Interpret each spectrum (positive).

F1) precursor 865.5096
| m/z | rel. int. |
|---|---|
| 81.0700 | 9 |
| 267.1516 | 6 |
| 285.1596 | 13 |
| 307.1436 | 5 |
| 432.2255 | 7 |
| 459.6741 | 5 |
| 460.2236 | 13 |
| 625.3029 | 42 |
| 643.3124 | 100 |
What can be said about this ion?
No confident match or formula. Elutes at 533 s.

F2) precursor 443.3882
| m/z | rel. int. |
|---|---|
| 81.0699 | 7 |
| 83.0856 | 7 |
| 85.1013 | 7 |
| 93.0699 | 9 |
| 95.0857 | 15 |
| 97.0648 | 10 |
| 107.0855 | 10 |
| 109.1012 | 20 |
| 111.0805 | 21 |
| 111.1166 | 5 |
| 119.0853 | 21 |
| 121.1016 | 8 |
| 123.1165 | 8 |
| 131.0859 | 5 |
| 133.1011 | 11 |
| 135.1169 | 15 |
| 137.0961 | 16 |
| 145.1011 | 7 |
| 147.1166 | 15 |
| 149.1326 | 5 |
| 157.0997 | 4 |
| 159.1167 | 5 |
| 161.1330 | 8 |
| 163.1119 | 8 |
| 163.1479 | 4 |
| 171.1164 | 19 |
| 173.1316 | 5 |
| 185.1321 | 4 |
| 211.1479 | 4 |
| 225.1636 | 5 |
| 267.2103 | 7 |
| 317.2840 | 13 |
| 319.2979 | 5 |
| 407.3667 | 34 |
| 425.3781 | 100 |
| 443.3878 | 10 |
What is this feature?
Ion C30H51O2+, likely [M+H]+ of C30H50O2; structure open. Elutes at 558 s.
Annotated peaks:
  m/z 443.3878 precursor
  m/z 425.3781 C30H49O+ loss of H2O
  m/z 407.3667 C30H47+ loss of 2 H2O
  m/z 317.2840 C22H37O+
  m/z 225.1636 C17H21+
  m/z 211.1479 C16H19+
  m/z 185.1321 C14H17+
  m/z 173.1316 C13H17+
  m/z 171.1164 C13H15+
  m/z 163.1479 C12H19+
  m/z 163.1119 C11H15O+
  m/z 161.1330 C12H17+
  m/z 159.1167 C12H15+
  m/z 149.1326 C11H17+
  m/z 147.1166 C11H15+
  m/z 145.1011 C11H13+
  m/z 137.0961 C9H13O+
  m/z 135.1169 C10H15+
  m/z 133.1011 C10H13+
  m/z 131.0859 C10H11+
  m/z 123.1165 C9H15+
  m/z 121.1016 C9H13+
  m/z 119.0853 C9H11+
  m/z 111.1166 C8H15+
  m/z 111.0805 C7H11O+
  m/z 109.1012 C8H13+
  m/z 107.0855 C8H11+
  m/z 97.0648 C6H9O+
  m/z 95.0857 C7H11+
  m/z 93.0699 C7H9+
  m/z 85.1013 C6H13+
  m/z 83.0856 C6H11+
  m/z 81.0699 C6H9+

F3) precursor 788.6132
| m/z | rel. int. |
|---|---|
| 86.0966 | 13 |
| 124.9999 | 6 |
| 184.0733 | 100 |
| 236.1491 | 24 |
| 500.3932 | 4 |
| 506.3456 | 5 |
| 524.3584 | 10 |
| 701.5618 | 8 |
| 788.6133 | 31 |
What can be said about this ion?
Fragments are those of a phosphatidylcholine. Mass fits PC 36:1, C44H86NO8P, as [M+H]+. Only the total of carbons and double bonds is known. Elutes at 560 s.
Annotated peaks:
  m/z 788.6133 precursor
  m/z 236.1491 C10H22NO5+
  m/z 184.0733 C5H15NO4P+
  m/z 124.9999 C2H6O4P+
  m/z 86.0966 C5H12N+

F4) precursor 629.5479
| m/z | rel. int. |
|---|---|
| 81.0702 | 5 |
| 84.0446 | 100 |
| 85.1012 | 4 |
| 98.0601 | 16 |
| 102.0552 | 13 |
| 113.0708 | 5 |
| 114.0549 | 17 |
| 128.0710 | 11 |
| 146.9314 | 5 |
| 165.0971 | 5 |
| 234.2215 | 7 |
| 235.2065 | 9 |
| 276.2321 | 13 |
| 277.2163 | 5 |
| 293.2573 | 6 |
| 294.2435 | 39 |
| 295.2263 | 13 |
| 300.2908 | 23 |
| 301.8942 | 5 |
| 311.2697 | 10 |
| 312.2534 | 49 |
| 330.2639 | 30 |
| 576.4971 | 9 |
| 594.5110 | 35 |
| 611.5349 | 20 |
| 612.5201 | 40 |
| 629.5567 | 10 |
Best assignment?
Ion C36H73N2O6+, likely [M+H]+ of C36H72N2O6; structure open. Elutes at 566 s.
Annotated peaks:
  m/z 612.5201 C36H70NO6+ loss of NH3
  m/z 611.5349 C36H71N2O5+ loss of H2O
  m/z 594.5110 C36H68NO5+ loss of H2O + NH3
  m/z 576.4971 C36H66NO4+ loss of 2 H2O + NH3
  m/z 330.2639 C18H36NO4+
  m/z 312.2534 C18H34NO3+
  m/z 311.2697 C18H35N2O2+
  m/z 300.2908 C18H38NO2+
  m/z 295.2263 C18H31O3+
  m/z 294.2435 C18H32NO2+
  m/z 277.2163 C18H29O2+
  m/z 276.2321 C18H30NO+
  m/z 235.2065 C16H27O+
  m/z 234.2215 C16H28N+
  m/z 128.0710 C6H10NO2+
  m/z 114.0549 C5H8NO2+
  m/z 113.0708 C5H9N2O+
  m/z 102.0552 C4H8NO2+
  m/z 98.0601 C5H8NO+
  m/z 85.1012 C6H13+
  m/z 84.0446 C4H6NO+
  m/z 81.0702 C6H9+

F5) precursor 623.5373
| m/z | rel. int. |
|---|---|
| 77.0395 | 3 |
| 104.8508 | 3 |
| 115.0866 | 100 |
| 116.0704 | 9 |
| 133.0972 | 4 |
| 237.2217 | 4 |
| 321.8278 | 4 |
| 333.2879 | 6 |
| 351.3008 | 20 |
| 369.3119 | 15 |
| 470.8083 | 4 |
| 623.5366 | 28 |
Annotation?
Ion C37H71N2O5+, likely [M+H]+ of C37H70N2O5; structure open. Elutes at 569 s.
Possible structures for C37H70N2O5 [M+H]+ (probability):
  CCCCCCC=CCCCCCCCC(=O)OC(CCCCCCCC)CCCCCCC(=O)NC(CCCN)C(=O)O (0.30)
  CCCCCCC=CCCCCCCCC(=O)OC(CCCCCCC)CCCCCCCC(=O)NC(CCCN)C(=O)O (in silico) (0.06)
  CCCCCCC=CCCCCCCCC(=O)OC(CCCCCCCCCCCCC)CC(=O)NC(CCCN)C(=O)O (in silico) (0.05)
  none of these (0.59)
Annotated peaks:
  m/z 623.5366 precursor
  m/z 369.3119 C21H41N2O3+
  m/z 351.3008 C21H39N2O2+
  m/z 116.0704 C5H10NO2+
  m/z 115.0866 C5H11N2O+

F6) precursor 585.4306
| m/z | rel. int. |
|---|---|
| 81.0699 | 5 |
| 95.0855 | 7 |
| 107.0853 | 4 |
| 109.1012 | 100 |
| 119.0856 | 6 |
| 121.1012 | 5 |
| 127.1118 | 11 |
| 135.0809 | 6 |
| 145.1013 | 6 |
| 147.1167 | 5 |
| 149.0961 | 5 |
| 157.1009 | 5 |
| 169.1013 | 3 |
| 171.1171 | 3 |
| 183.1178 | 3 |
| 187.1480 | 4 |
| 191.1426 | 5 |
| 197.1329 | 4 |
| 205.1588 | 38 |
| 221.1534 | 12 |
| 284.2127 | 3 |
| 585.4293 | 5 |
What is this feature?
The ion is C40H57O3+. Likely class: Prenol lipids. Elutes at 590 s.
Annotated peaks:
  m/z 585.4293 precursor
  m/z 221.1534 C14H21O2+
  m/z 205.1588 C14H21O+
  m/z 197.1329 C15H17+
  m/z 191.1426 C13H19O+
  m/z 157.1009 C12H13+
  m/z 149.0961 C10H13O+
  m/z 147.1167 C11H15+
  m/z 145.1013 C11H13+
  m/z 135.0809 C9H11O+
  m/z 127.1118 C8H15O+
  m/z 121.1012 C9H13+
  m/z 119.0856 C9H11+
  m/z 109.1012 C8H13+
  m/z 95.0855 C7H11+
  m/z 81.0699 C6H9+

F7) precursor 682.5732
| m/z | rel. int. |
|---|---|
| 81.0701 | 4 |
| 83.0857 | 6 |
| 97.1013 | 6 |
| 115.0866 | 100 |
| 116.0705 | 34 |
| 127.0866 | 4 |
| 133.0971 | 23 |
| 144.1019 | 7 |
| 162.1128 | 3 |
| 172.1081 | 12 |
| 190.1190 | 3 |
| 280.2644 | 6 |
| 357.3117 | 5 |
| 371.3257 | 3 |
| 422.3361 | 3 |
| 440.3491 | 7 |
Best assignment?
Ion C39H76N3O6+, likely [M+H]+ of C39H75N3O6; structure open. Elutes at 603 s.
Possible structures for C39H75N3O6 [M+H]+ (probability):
  CC(C)CCCCCCCCCCCC(=O)OC(CCCCCCCCCCCC(C)C)CC(=O)NCC(=O)NC(CCCN)C(=O)O (in silico) (0.21)
  none of these (0.79)
Annotated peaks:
  m/z 440.3491 C24H46N3O4+
  m/z 357.3117 C20H41N2O3+
  m/z 280.2644 C18H34NO+
  m/z 172.1081 C7H14N3O2+
  m/z 144.1019 C7H14NO2+
  m/z 133.0971 C5H13N2O2+
  m/z 116.0705 C5H10NO2+
  m/z 115.0866 C5H11N2O+
  m/z 97.1013 C7H13+
  m/z 83.0857 C6H11+

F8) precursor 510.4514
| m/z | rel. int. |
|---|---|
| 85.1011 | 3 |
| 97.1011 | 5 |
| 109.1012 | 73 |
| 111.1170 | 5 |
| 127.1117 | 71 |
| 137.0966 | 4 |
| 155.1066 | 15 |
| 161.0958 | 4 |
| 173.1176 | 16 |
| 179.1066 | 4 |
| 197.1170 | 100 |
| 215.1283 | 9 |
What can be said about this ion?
Formula only (level 4): ion C31H60NO4+; adduct uncertain. Elutes at 613 s.
Annotated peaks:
  m/z 215.1283 C11H19O4+
  m/z 197.1170 C11H17O3+
  m/z 179.1066 C11H15O2+
  m/z 173.1176 C9H17O3+
  m/z 155.1066 C9H15O2+
  m/z 127.1117 C8H15O+
  m/z 111.1170 C8H15+
  m/z 109.1012 C8H13+
  m/z 97.1011 C7H13+

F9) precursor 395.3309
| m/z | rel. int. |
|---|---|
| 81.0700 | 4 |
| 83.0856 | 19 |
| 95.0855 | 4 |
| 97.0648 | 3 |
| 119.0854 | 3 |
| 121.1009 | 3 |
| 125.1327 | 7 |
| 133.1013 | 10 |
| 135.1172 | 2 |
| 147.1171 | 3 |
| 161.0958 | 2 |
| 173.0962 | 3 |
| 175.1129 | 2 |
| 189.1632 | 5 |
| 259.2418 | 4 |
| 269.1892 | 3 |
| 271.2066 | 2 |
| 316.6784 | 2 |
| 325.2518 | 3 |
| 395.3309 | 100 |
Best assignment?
The ion is C28H43O+. Likely class: Steroids and steroid derivatives. Elutes at 623 s.
Annotated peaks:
  m/z 395.3309 precursor
  m/z 325.2518 C23H33O+ loss of C5H10
  m/z 271.2066 C19H27O+
  m/z 269.1892 C19H25O+
  m/z 259.2418 C19H31+
  m/z 189.1632 C14H21+
  m/z 173.0962 C12H13O+
  m/z 161.0958 C11H13O+
  m/z 147.1171 C11H15+
  m/z 135.1172 C10H15+
  m/z 133.1013 C10H13+
  m/z 125.1327 C9H17+
  m/z 121.1009 C9H13+
  m/z 119.0854 C9H11+
  m/z 97.0648 C6H9O+
  m/z 95.0855 C7H11+
  m/z 83.0856 C6H11+
  m/z 81.0700 C6H9+

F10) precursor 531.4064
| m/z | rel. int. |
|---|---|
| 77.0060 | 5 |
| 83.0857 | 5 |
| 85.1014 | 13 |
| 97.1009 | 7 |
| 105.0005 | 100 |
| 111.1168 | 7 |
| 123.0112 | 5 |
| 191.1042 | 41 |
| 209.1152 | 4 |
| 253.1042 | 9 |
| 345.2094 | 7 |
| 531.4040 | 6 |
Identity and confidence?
Ion C30H59O5S+, likely [M+H]+ of C30H58O5S; structure open. Elutes at 631 s.
Possible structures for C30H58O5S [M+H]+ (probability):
  Didodecyl 3,3'-sulphinylbispropionate, CCCCCCCCCCCCOC(=O)CC[S+]([O-])CCC(=O)OCCCCCCCCCCCC (0.30)
  CCCCCCCCCCCCOC(=O)CCSCCC(=O)OCCCCCCC(O)CCCCC (0.04)
  CCCCCCCCCCCCOC(=O)CCSCC(O)C(=O)OCCCCCCCCCCCC (0.03)
  CCCCCCCCCCCCOC(=O)CCSCCC(=O)OCCCCCCCCCCCCO (in silico) (0.03)
  none of these (0.60)
Annotated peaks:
  m/z 531.4040 precursor
  m/z 345.2094 C18H33O4S+
  m/z 123.0112 C3H7O3S+
  m/z 111.1168 C8H15+
  m/z 105.0005 C3H5O2S+
  m/z 97.1009 C7H13+
  m/z 85.1014 C6H13+
  m/z 83.0857 C6H11+
  m/z 77.0060 C2H5OS+

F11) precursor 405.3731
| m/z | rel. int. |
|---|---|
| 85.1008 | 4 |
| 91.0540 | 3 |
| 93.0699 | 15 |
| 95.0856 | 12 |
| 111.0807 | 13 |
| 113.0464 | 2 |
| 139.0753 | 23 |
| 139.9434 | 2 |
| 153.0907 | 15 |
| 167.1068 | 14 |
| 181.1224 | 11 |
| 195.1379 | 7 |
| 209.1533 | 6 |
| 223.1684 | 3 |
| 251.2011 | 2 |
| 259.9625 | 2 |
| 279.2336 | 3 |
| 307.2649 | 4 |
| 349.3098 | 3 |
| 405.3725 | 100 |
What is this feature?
Formula only (level 4): ion C27H49O2+; adduct uncertain. Elutes at 637 s.
Annotated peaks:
  m/z 405.3725 precursor
  m/z 349.3098 C23H41O2+ loss of C4H8
  m/z 251.2011 C16H27O2+
  m/z 223.1684 C14H23O2+
  m/z 209.1533 C13H21O2+
  m/z 195.1379 C12H19O2+
  m/z 181.1224 C11H17O2+
  m/z 167.1068 C10H15O2+
  m/z 153.0907 C9H13O2+
  m/z 139.0753 C8H11O2+
  m/z 111.0807 C7H11O+
  m/z 95.0856 C7H11+
  m/z 93.0699 C7H9+
  m/z 91.0540 C7H7+
  m/z 85.1008 C6H13+

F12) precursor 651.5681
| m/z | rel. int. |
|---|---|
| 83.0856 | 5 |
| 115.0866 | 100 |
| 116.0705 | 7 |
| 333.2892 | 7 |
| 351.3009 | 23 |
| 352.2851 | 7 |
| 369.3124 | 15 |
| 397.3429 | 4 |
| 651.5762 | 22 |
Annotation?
Ion C39H75N2O5+, likely [M+H]+ of C39H74N2O5; structure open. Likely class: Carboxylic acids and derivatives. Elutes at 663 s.
Possible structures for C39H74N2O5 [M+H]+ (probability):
  CCCCCCCCC=CCCCCCCCC(=O)OC(CCCCCCCCCCCCC)CC(=O)NC(CCCN)C(=O)O (in silico) (0.09)
  CCCCCCCCC=CCCCCCCCC(=O)OC(CCCCCCCC)CCCCCCC(=O)NC(CCCN)C(=O)O (0.07)
  none of these (0.84)
Annotated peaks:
  m/z 369.3124 C21H41N2O3+
  m/z 352.2851 C21H38NO3+
  m/z 351.3009 C21H39N2O2+
  m/z 333.2892 C21H37N2O+
  m/z 116.0705 C5H10NO2+
  m/z 115.0866 C5H11N2O+
  m/z 83.0856 C6H11+

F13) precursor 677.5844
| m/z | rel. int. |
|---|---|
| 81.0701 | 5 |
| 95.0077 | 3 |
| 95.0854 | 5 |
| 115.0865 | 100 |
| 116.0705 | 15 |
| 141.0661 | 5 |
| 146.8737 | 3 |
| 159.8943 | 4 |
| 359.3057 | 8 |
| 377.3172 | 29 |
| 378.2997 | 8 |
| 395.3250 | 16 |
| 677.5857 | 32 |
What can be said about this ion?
Ion C41H77N2O5+, likely [M+H]+ of C41H76N2O5; structure open. Likely class: Carboxylic acids and derivatives. Elutes at 672 s.
Possible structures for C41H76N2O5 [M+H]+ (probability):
  CCCCCCCCC=CCCCCCCCC(=O)OC(C=CCCCCCCCC)CCCCCCC(=O)NC(CCCN)C(=O)O (0.06)
  CCCCCCCCC=CCCCCCCCC(=O)OC(CCCCCC=CCCCCCCCC)CC(=O)NC(CCCN)C(=O)O (in silico) (0.05)
  none of these (0.89)
Annotated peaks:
  m/z 677.5857 precursor
  m/z 378.2997 C23H40NO3+
  m/z 377.3172 C23H41N2O2+
  m/z 359.3057 C23H39N2O+
  m/z 141.0661 C6H9N2O2+
  m/z 116.0705 C5H10NO2+
  m/z 115.0865 C5H11N2O+
  m/z 95.0854 C7H11+
  m/z 81.0701 C6H9+

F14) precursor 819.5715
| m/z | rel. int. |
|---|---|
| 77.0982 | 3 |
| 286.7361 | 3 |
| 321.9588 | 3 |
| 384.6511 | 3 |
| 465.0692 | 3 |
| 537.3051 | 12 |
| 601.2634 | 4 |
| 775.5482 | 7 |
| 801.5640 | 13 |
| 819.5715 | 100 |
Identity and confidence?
Unassigned. Elutes at 687 s.

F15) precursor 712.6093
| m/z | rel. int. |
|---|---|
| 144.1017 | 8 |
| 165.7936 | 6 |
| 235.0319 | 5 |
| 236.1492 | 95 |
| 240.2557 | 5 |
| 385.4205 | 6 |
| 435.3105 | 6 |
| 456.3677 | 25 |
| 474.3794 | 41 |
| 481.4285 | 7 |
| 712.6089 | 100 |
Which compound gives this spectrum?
DGTS 32:0, C42H81NO7, [M+H]+; DGTS or DGTA betaine lipid by its class-specific fragments. Elutes at 697 s.
Annotated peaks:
  m/z 712.6089 precursor
  m/z 474.3794 C26H52NO6+
  m/z 456.3677 C26H50NO5+
  m/z 236.1492 C10H22NO5+
  m/z 144.1017 C7H14NO2+

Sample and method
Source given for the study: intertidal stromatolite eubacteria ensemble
Acquired on: Q Exactive
Preparation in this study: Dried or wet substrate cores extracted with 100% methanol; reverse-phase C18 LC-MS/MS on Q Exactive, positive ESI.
This injection: method: C18 reverse phase, positive ESI, Q Exactive; material: stromatolite substrate core; time: day 2; core depth: top; extract: methanol (100%); setting: Lower of pool
Project: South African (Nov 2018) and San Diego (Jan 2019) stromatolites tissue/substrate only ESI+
